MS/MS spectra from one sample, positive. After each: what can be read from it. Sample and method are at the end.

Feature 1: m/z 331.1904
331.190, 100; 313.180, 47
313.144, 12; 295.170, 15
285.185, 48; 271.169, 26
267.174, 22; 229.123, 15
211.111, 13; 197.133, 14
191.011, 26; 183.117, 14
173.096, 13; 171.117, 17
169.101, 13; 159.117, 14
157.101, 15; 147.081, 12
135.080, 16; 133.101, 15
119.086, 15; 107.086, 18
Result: Ion formula C20H27O4+; adduct and structure open. tR 548 s.
Assigned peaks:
  107.086: C8H11+
  119.086: C9H11+
  135.080: C9H11O+ (loss of C11H16O3)
  147.081: C10H11O+ (loss of C10H16O3)
  159.117: C12H15+ (loss of C8H12O4)
  171.117: C13H15+ (loss of C7H12O4)
  183.117: C14H15+ (loss of C6H12O4)
  197.133: C15H17+ (loss of C5H10O4)
  211.111: C15H15O+ (loss of C5H12O3)
  229.123: C15H17O2+ (loss of C5H10O2)
  267.174: C19H23O+ (loss of CH2O2 + H2O)
  271.169: C18H23O2+ (loss of C2H4O2)
  285.185: C19H25O2+ (loss of CH2O2)
  295.170: C20H23O2+ (loss of 2 H2O)
  313.180: C20H25O3+ (loss of H2O)
  331.190: C20H27O4+ (precursor)

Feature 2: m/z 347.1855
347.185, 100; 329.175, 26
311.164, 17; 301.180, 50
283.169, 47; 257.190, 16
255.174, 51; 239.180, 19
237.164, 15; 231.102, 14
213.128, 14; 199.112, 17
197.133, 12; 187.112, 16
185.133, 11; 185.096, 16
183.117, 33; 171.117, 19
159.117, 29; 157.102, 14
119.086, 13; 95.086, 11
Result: Ion formula C20H27O5+; adduct and structure open. tR 547 s.
Assigned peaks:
  95.086: C7H11+
  119.086: C9H11+
  159.117: C12H15+ (loss of C8H12O5)
  171.117: C13H15+ (loss of C7H12O5)
  183.117: C14H15+ (loss of C6H12O5)
  185.096: C13H13O+ (loss of C7H14O4)
  185.133: C14H17+ (loss of C6H10O5)
  187.112: C13H15O+ (loss of C7H12O4)
  197.133: C15H17+ (loss of C5H10O5)
  199.112: C14H15O+ (loss of C6H12O4)
  213.128: C15H17O+ (loss of C5H10O4)
  231.102: C14H15O3+ (loss of C6H12O2)
  237.164: C18H21+ (loss of C2H6O5)
  239.180: C18H23+ (loss of C2H4O5)
  255.174: C18H23O+ (loss of C2H4O4)
  257.190: C18H25O+ (loss of C2H2O4)
  283.169: C19H23O2+ (loss of CH2O2 + H2O)
  301.180: C19H25O3+ (loss of CH2O2)
  311.164: C20H23O3+ (loss of 2 H2O)
  329.175: C20H25O4+ (loss of H2O)
  347.185: C20H27O5+ (precursor)

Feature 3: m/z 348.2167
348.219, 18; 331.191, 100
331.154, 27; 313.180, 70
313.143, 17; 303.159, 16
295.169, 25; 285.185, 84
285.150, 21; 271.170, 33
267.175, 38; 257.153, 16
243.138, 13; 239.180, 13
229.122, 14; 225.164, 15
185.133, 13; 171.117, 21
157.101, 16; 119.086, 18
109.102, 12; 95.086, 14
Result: Likely formula C20H26O4 ([M+NH4]+, ion C20H30NO4+). tR 549 s.
Assigned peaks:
  95.086: C7H11+
  109.102: C8H13+
  119.086: C9H11+
  171.117: C13H15+ (loss of C7H15NO4)
  185.133: C14H17+ (loss of C6H13NO4)
  225.164: C17H21+ (loss of C3H9NO4)
  229.122: C15H17O2+ (loss of C5H13NO2)
  239.180: C18H23+ (loss of C2H7NO4)
  267.175: C19H23O+ (loss of CH7NO3)
  271.170: C18H23O2+ (loss of C2H7NO2)
  285.150: C18H21O3+ (loss of C2H9NO)
  285.185: C19H25O2+ (loss of CH5NO2)
  303.159: C18H23O4+ (loss of C2H7N)
  313.180: C20H25O3+ (loss of H2O + NH3)
  331.191: C20H27O4+ (loss of NH3)
  348.219: C20H30NO4+ (precursor)

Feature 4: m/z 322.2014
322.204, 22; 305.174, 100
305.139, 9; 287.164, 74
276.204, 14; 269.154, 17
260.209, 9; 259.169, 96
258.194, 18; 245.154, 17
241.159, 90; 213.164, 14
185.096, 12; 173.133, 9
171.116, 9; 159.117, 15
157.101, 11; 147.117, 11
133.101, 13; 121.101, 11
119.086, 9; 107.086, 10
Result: Likely formula C18H24O4 ([M+NH4]+, ion C18H28NO4+). tR 549 s.
Possible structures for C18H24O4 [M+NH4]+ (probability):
  C=C1CCC(C2CC(=O)OC2=O)C(=O)CCC2C1CC2(C)C, p=12%
  CC(C)=C1C(=O)OC2CCC3C(=C(C)C)C(=O)OC3CCC12, p=4%
  other, p=84%
Assigned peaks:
  107.086: C8H11+
  119.086: C9H11+
  121.101: C9H13+
  147.117: C11H15+ (loss of C7H13NO4)
  159.117: C12H15+ (loss of C6H13NO4)
  171.116: C13H15+ (loss of C5H13NO4)
  173.133: C13H17+ (loss of C5H11NO4)
  213.164: C16H21+ (loss of C2H7NO4)
  241.159: C17H21O+ (loss of CH7NO3)
  245.154: C16H21O2+ (loss of C2H7NO2)
  259.169: C17H23O2+ (loss of CH5NO2)
  269.154: C18H21O2+ (loss of 2 H2O + NH3)
  287.164: C18H23O3+ (loss of H2O + NH3)
  305.174: C18H25O4+ (loss of NH3)
  322.204: C18H28NO4+ (precursor)

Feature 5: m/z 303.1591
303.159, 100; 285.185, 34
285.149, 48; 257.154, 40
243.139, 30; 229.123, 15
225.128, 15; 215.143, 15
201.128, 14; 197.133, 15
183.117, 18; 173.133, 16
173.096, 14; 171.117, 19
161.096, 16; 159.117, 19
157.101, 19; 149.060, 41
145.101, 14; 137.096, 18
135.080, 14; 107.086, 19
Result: Ion formula C18H23O4+; adduct and structure open. tR 552 s.
Assigned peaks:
  107.086: C8H11+ (loss of C10H12O4)
  135.080: C9H11O+ (loss of C9H12O3)
  137.096: C9H13O+ (loss of C9H10O3)
  149.060: C9H9O2+ (loss of C9H14O2)
  159.117: C12H15+ (loss of C6H8O4)
  161.096: C11H13O+ (loss of C7H10O3)
  171.117: C13H15+ (loss of C5H8O4)
  173.133: C13H17+ (loss of C5H6O4)
  183.117: C14H15+ (loss of C4H8O4)
  197.133: C15H17+ (loss of C3H6O4)
  201.128: C14H17O+ (loss of C4H6O3)
  215.143: C15H19O+ (loss of C3H4O3)
  225.128: C16H17O+ (loss of C2H6O3)
  229.123: C15H17O2+ (loss of C3H6O2)
  243.139: C16H19O2+ (loss of C2H4O2)
  257.154: C17H21O2+ (loss of CH2O2)
  285.149: C18H21O3+ (loss of H2O)
  303.159: C18H23O4+ (precursor)

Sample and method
Source given for the study: environmental samples
MS platform: Q Exactive
Preparation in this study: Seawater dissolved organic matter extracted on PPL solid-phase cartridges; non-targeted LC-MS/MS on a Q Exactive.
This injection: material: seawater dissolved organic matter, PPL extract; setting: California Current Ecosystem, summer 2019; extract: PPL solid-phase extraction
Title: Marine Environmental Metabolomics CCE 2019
